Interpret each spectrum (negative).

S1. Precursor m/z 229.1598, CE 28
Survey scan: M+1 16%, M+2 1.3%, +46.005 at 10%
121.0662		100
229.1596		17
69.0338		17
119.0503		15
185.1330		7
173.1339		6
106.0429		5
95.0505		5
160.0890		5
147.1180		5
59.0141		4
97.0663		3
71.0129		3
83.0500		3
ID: Tentative composition C16H21O-. tR 0.5 min.
Annotated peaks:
- 229.1596: precursor
- 185.1330: C14H17- (loss of C2H4O)
- 173.1339: C13H17- (loss of C3H4O)
- 147.1180: C11H15- (loss of C5H6O)
- 121.0662: C8H9O-
- 119.0503: C8H7O-
- 95.0505: C6H7O-
- 69.0338: C4H5O-

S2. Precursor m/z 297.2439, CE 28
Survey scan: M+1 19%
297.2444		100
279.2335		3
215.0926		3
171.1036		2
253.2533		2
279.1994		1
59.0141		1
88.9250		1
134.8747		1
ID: Composition C18H33O3-; not identified further. tR 0.5 min.
Annotated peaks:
- 297.2444: precursor
- 279.2335: C18H31O2- (loss of H2O)
- 253.2533: C17H33O- (loss of CO2)
- 171.1036: C9H15O3-
- 59.0141: C2H3O2-

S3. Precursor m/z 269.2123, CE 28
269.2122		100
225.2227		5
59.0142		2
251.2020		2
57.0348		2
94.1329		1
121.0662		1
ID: Ion C16H29O3-, likely [M-H]- of C16H30O3; structure open. tR 0.5 min.
Structure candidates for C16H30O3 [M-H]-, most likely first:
- 16-oxohexadecanoic acid, O=CCCCCCCCCCCCCCCC(=O)O (17%)
- 15-oxo-hexadecanoic acid, CC(=O)CCCCCCCCCCCCCC(=O)O (7%)
- 14-oxohexadecanoic acid, CCC(=O)CCCCCCCCCCCCC(=O)O (6%)
- 11-Oxohexadecanoic acid, CCCCCC(=O)CCCCCCCCCC(=O)O (5%)
- 4-keto palmitic acid, CCCCCCCCCCCCC(=O)CCC(=O)O (3%)
- not listed (62%)
Annotated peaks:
- 269.2122: precursor
- 251.2020: C16H27O2- (loss of H2O)
- 225.2227: C15H29O- (loss of CO2)
- 121.0662: C8H9O-
- 59.0142: C2H3O2-
- 57.0348: C3H5O-

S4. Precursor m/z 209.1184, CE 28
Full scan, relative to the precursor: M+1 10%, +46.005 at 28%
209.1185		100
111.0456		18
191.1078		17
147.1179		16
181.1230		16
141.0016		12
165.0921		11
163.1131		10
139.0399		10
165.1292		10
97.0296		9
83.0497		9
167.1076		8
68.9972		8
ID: Composition C12H17O3-; not identified further. tR 0.5 min.
Annotated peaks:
- 209.1185: precursor
- 191.1078: C12H15O2- (loss of H2O)
- 181.1230: C11H17O2- (loss of CO)
- 167.1076: C10H15O2- (loss of C2H2O)
- 165.1292: C11H17O- (loss of CO2)
- 165.0921: C10H13O2- (loss of C2H4O)
- 163.1131: C11H15O- (loss of CH2O2)
- 147.1179: C11H15- (loss of CH2O3)
- 139.0399: C7H7O3- (loss of C5H10)
- 111.0456: C6H7O2- (loss of C6H10O)
- 97.0296: C5H5O2-
- 83.0497: C5H7O-

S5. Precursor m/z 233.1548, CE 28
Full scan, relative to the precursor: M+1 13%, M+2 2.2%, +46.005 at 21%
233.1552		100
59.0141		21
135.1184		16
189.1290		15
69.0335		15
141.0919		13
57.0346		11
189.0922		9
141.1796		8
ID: Ion C15H21O2-, likely [M-H]- of C15H22O2; structure open. tR 0.5 min.
Annotated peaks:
- 233.1552: precursor
- 189.1290: C13H17O- (loss of C2H4O)
- 189.0922: C12H13O2- (loss of C3H8)
- 141.0919: C8H13O2- (loss of C7H8)
- 135.1184: C10H15- (loss of C5H6O2)
- 59.0141: C2H3O2-
- 57.0346: C3H5O-

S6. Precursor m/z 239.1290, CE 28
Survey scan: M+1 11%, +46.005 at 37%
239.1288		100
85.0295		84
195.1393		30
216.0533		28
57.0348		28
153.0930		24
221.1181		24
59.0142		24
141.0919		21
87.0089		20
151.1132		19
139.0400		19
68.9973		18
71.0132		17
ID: Composition C13H19O4-; not identified further. tR 0.5 min.
Annotated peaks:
- 239.1288: precursor
- 221.1181: C13H17O3- (loss of H2O)
- 195.1393: C12H19O2- (loss of CO2)
- 153.0930: C9H13O2- (loss of C4H6O2)
- 151.1132: C10H15O- (loss of C3H4O3)
- 141.0919: C8H13O2- (loss of C5H6O2)
- 139.0400: C7H7O3-
- 87.0089: C3H3O3-
- 85.0295: C4H5O2-
- 71.0132: C3H3O2-
- 68.9973: C3HO2-
- 59.0142: C2H3O2-
- 57.0348: C3H5O-

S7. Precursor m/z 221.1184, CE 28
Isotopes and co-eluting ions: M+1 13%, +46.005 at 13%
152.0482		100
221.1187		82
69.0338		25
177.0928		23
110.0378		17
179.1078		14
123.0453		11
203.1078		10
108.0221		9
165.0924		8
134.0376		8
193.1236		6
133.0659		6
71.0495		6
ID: Composition C13H17O3-; not identified further. tR 0.5 min.
Annotated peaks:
- 221.1187: precursor
- 203.1078: C13H15O2- (loss of H2O)
- 193.1236: C12H17O2- (loss of CO)
- 179.1078: C11H15O2- (loss of C2H2O)
- 177.0928: C11H13O2- (loss of C2H4O)
- 165.0924: C10H13O2- (loss of C3H4O)
- 152.0482: C8H8O3-•
- 133.0659: C9H9O- (loss of C4H8O2)
- 123.0453: C7H7O2- (loss of C6H10O)
- 110.0378: C6H6O2-•
- 71.0495: C4H7O-
- 69.0338: C4H5O-

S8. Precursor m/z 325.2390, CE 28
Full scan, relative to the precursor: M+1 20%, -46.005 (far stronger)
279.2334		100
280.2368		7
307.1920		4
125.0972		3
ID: Composition C19H33O4-; not identified further. Likely class: Fatty Acyls. tR 0.5 min.
Annotated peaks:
- 279.2334: C18H31O2- (loss of CH2O2)

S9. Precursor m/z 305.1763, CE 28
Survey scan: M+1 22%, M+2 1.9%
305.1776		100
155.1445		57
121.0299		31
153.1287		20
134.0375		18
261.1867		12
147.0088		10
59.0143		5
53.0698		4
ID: C18H26O4, [M-H]-: Decyl hydrogen phthalate or an isomer (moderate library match). CCCCCCCCCCOC(=O)c1ccccc1C(=O)O The spectrum does not place double bonds or branches. tR 0.5 min.
Annotated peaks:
- 305.1776: precursor
- 155.1445: C10H19O-
- 153.1287: C10H17O-
- 134.0375: C8H6O2-•
- 121.0299: C7H5O2-

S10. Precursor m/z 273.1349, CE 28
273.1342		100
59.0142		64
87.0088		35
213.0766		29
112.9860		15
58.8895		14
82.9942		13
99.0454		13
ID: Composition C13H21O6-; not identified further. tR 0.8 min.
Annotated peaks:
- 273.1342: precursor
- 213.0766: C10H13O5- (loss of C3H8O)
- 99.0454: C5H7O2-
- 87.0088: C3H3O3-
- 59.0142: C2H3O2-

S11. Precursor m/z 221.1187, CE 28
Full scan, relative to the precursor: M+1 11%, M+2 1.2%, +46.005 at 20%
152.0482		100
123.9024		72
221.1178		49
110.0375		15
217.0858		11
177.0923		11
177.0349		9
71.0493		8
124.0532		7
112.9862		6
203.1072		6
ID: Composition C13H17O3-; not identified further. tR 0.9 min.
Annotated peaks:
- 221.1178: precursor
- 203.1072: C13H15O2- (loss of H2O)
- 177.0923: C11H13O2- (loss of C2H4O)
- 152.0482: C8H8O3-•
- 110.0375: C6H6O2-•

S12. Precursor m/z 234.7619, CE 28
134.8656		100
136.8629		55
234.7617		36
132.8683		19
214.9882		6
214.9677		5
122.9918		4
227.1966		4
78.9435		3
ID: No annotation. tR 0.9 min.

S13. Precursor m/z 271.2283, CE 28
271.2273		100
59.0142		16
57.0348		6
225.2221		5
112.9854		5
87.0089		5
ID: Composition C16H31O3-; not identified further. tR 0.9 min.
Annotated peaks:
- 271.2273: precursor
- 225.2221: C15H29O- (loss of CH2O2)
- 87.0089: C3H3O3-
- 59.0142: C2H3O2-
- 57.0348: C3H5O-

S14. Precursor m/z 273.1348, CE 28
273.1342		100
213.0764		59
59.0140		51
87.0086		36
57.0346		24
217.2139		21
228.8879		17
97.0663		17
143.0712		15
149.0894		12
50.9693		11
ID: Composition C13H21O6-; not identified further. tR 0.9 min.
Annotated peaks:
- 273.1342: precursor
- 213.0764: C10H13O5- (loss of C3H8O)
- 143.0712: C7H11O3-
- 97.0663: C6H9O-
- 87.0086: C3H3O3-
- 59.0140: C2H3O2-
- 57.0346: C3H5O-

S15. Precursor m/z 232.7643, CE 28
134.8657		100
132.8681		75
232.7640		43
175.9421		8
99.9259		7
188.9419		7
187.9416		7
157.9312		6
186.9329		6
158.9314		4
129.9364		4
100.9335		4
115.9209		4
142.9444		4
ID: Unknown. tR 1.0 min.

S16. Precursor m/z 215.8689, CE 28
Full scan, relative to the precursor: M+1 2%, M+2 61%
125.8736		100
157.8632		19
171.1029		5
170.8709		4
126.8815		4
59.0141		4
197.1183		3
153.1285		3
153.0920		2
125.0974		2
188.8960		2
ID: Not annotated. tR 1.0 min.

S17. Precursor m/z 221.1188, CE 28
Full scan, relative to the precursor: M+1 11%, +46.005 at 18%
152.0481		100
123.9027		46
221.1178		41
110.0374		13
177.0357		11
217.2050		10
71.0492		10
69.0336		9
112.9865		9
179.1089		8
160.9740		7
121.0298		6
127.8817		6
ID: Composition C13H17O3-; not identified further. tR 1.0 min.
Annotated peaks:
- 221.1178: precursor
- 179.1089: C11H15O2- (loss of C2H2O)
- 152.0481: C8H8O3-•
- 121.0298: C7H5O2-
- 110.0374: C6H6O2-•

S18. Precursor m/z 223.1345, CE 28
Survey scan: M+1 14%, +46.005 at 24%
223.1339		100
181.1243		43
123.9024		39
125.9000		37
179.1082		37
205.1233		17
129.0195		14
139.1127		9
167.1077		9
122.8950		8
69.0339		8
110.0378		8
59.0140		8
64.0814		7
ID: Composition C13H19O3-; not identified further. tR 1.0 min.
Annotated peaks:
- 223.1339: precursor
- 205.1233: C13H17O2- (loss of H2O)
- 181.1243: C11H17O2- (loss of C2H2O)
- 179.1082: C11H15O2- (loss of C2H4O)
- 167.1077: C10H15O2- (loss of C3H4O)
- 139.1127: C9H15O- (loss of C4H4O2)
- 110.0378: C6H6O2-•
- 69.0339: C4H5O-
- 59.0140: C2H3O2-

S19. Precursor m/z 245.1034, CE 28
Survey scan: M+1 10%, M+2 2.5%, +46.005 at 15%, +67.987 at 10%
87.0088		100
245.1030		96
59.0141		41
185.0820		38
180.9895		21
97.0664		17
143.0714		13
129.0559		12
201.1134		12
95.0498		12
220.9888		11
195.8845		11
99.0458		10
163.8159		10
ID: Composition C11H17O6-; not identified further. tR 1.1 min.
Annotated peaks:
- 245.1030: precursor
- 201.1134: C10H17O4- (loss of CO2)
- 185.0820: C9H13O4- (loss of C2H4O2)
- 143.0714: C7H11O3-
- 129.0559: C6H9O3-
- 99.0458: C5H7O2-
- 97.0664: C6H9O-
- 95.0498: C6H7O-
- 87.0088: C3H3O3-
- 59.0141: C2H3O2-

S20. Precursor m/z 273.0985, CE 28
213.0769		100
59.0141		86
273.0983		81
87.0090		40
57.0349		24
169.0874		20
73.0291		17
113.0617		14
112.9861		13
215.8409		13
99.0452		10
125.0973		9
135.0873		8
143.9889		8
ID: Composition C12H17O7-; not identified further. tR 1.1 min.
Annotated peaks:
- 273.0983: precursor
- 213.0769: C10H13O5- (loss of C2H4O2)
- 169.0874: C9H13O3-
- 125.0973: C8H13O-
- 113.0617: C6H9O2-
- 99.0452: C5H7O2-
- 87.0090: C3H3O3-
- 73.0291: C3H5O2-
- 59.0141: C2H3O2-
- 57.0349: C3H5O-

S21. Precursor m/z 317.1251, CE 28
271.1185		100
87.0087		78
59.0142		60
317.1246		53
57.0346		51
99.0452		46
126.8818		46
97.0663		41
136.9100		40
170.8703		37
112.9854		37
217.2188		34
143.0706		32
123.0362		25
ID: Composition C14H21O8-; not identified further. tR 1.1 min.
Annotated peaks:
- 317.1246: precursor
- 271.1185: C13H19O6- (loss of CH2O2)
- 143.0706: C7H11O3-
- 99.0452: C5H7O2-
- 97.0663: C6H9O-
- 87.0087: C3H3O3-
- 59.0142: C2H3O2-
- 57.0346: C3H5O-

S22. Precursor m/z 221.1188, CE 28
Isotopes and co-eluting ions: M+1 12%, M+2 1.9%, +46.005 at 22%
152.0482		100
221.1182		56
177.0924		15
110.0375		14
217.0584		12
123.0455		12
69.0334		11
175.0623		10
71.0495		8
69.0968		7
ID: Composition C13H17O3-; not identified further. tR 1.1 min.
Annotated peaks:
- 221.1182: precursor
- 177.0924: C11H13O2- (loss of C2H4O)
- 152.0482: C8H8O3-•
- 123.0455: C7H7O2- (loss of C6H10O)
- 110.0375: C6H6O2-•
- 71.0495: C4H7O-

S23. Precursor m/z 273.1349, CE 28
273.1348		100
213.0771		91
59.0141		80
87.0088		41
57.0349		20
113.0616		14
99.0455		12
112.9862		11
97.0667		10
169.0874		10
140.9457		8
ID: Composition C13H21O6-; not identified further. tR 1.2 min.
Annotated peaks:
- 273.1348: precursor
- 213.0771: C10H13O5- (loss of C3H8O)
- 169.0874: C9H13O3-
- 113.0616: C6H9O2-
- 99.0455: C5H7O2-
- 97.0667: C6H9O-
- 87.0088: C3H3O3-
- 59.0141: C2H3O2-
- 57.0349: C3H5O-

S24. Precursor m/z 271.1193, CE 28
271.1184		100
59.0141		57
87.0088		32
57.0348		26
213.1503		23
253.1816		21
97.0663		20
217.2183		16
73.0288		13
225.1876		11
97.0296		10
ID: Composition C13H19O6-; not identified further. tR 1.2 min.
Annotated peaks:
- 271.1184: precursor
- 97.0663: C6H9O-
- 97.0296: C5H5O2-
- 87.0088: C3H3O3-
- 73.0288: C3H5O2-
- 59.0141: C2H3O2-
- 57.0348: C3H5O-

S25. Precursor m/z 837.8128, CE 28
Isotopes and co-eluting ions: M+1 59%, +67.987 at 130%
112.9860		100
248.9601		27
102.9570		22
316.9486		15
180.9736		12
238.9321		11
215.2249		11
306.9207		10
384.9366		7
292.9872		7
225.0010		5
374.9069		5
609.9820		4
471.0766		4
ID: Unassigned. tR 1.3 min.

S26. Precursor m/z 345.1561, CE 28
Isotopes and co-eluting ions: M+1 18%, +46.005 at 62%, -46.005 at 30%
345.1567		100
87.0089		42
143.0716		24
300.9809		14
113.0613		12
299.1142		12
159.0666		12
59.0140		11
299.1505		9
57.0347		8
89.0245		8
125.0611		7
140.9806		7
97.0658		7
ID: Composition C16H25O8-; not identified further. tR 1.3 min.
Annotated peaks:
- 345.1567: precursor
- 299.1505: C15H23O6- (loss of CH2O2)
- 299.1142: C14H19O7- (loss of C2H6O)
- 159.0666: C7H11O4-
- 143.0716: C7H11O3-
- 125.0611: C7H9O2-
- 113.0613: C6H9O2-
- 97.0658: C6H9O-
- 89.0245: C3H5O3-
- 87.0089: C3H3O3-
- 59.0140: C2H3O2-
- 57.0347: C3H5O-

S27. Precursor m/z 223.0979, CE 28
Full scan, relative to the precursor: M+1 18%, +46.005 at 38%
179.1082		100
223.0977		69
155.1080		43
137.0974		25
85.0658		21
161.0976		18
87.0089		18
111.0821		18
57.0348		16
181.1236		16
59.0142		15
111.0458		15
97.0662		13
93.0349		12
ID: Ion C12H15O4-, likely [M-H]- of C12H16O4; structure open. tR 1.4 min.
Annotated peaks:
- 223.0977: precursor
- 179.1082: C11H15O2- (loss of CO2)
- 161.0976: C11H13O- (loss of CH2O3)
- 137.0974: C9H13O- (loss of C3H2O3)
- 111.0821: C7H11O-
- 111.0458: C6H7O2-
- 97.0662: C6H9O-
- 93.0349: C6H5O-
- 87.0089: C3H3O3-
- 85.0658: C5H9O-
- 59.0142: C2H3O2-
- 57.0348: C3H5O-

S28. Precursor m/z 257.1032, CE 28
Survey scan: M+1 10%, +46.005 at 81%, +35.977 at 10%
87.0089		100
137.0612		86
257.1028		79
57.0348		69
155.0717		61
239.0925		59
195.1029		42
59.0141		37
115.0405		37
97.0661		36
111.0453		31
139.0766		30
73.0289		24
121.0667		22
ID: Composition C12H17O6-; not identified further. tR 1.4 min.
Annotated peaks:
- 257.1028: precursor
- 239.0925: C12H15O5- (loss of H2O)
- 195.1029: C11H15O3- (loss of CH2O3)
- 155.0717: C8H11O3-
- 139.0766: C8H11O2-
- 137.0612: C8H9O2-
- 121.0667: C8H9O-
- 115.0405: C5H7O3-
- 111.0453: C6H7O2-
- 97.0661: C6H9O-
- 87.0089: C3H3O3-
- 73.0289: C3H5O2-
- 59.0141: C2H3O2-
- 57.0348: C3H5O-

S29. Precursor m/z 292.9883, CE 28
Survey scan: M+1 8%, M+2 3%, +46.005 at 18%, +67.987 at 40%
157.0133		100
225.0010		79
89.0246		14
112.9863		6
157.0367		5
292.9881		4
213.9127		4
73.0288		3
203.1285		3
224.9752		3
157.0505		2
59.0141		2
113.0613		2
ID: Not annotated. tR 1.4 min.

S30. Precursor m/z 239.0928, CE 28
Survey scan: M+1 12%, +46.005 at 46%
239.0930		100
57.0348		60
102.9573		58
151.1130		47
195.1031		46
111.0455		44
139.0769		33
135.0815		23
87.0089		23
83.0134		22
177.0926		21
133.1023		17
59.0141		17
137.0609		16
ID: Ion C12H15O5-, likely [M-H]- of C12H16O5; structure open. tR 1.4 min.
Structure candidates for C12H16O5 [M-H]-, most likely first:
- CC(=O)C1(C)CC2(CC(C)(C)OC2=O)C(=O)O1 (26%)
- not listed (74%)
Annotated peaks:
- 239.0930: precursor
- 195.1031: C11H15O3- (loss of CO2)
- 177.0926: C11H13O2- (loss of CH2O3)
- 151.1130: C10H15O- (loss of C2O4)
- 139.0769: C8H11O2-
- 137.0609: C8H9O2-
- 135.0815: C9H11O-
- 133.1023: C10H13-
- 111.0455: C6H7O2-
- 87.0089: C3H3O3-
- 83.0134: C4H3O2-
- 59.0141: C2H3O2-
- 57.0348: C3H5O-

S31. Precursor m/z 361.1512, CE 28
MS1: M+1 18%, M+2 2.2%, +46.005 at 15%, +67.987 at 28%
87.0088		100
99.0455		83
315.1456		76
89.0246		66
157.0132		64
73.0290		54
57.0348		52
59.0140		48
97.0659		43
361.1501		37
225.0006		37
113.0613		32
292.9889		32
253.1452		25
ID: Tentative composition C16H25O9-. tR 1.4 min.
Annotated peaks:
- 361.1501: precursor
- 315.1456: C15H23O7- (loss of CH2O2)
- 253.1452: C14H21O4-
- 113.0613: C6H9O2-
- 99.0455: C5H7O2-
- 97.0659: C6H9O-
- 89.0246: C3H5O3-
- 87.0088: C3H3O3-
- 73.0290: C3H5O2-
- 59.0140: C2H3O2-
- 57.0348: C3H5O-

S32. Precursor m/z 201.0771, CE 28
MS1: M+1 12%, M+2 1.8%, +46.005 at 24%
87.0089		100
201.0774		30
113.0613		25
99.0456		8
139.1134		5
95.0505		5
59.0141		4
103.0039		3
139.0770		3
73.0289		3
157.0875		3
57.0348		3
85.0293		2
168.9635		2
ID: Tentative composition C9H13O5-. tR 1.4 min.
Annotated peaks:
- 201.0774: precursor
- 113.0613: C6H9O2- (loss of C3H4O3)
- 99.0456: C5H7O2-
- 95.0505: C6H7O-
- 87.0089: C3H3O3-
- 59.0141: C2H3O2-

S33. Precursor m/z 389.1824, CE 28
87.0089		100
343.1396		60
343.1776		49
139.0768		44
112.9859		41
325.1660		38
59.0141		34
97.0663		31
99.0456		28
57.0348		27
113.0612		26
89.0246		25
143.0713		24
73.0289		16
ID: Composition C18H29O9-; not identified further. tR 1.4 min.
Annotated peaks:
- 343.1776: C17H27O7- (loss of CH2O2)
- 343.1396: C16H23O8- (loss of C2H6O)
- 325.1660: C17H25O6- (loss of CH2O2 + H2O)
- 143.0713: C7H11O3-
- 139.0768: C8H11O2-
- 113.0612: C6H9O2-
- 99.0456: C5H7O2-
- 97.0663: C6H9O-
- 89.0246: C3H5O3-
- 87.0089: C3H3O3-
- 73.0289: C3H5O2-
- 59.0141: C2H3O2-
- 57.0348: C3H5O-

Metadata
Organism or sample type: Mus musculus
Instrument: Thermo Q Exactive HF hybrid Orbitrap
Study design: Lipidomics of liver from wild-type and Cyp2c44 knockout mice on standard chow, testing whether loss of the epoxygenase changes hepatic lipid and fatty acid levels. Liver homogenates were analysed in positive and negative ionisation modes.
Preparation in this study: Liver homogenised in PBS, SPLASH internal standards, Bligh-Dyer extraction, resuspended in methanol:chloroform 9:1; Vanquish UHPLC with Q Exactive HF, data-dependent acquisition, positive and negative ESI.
Medium: standard chow diet
Material: liver
Data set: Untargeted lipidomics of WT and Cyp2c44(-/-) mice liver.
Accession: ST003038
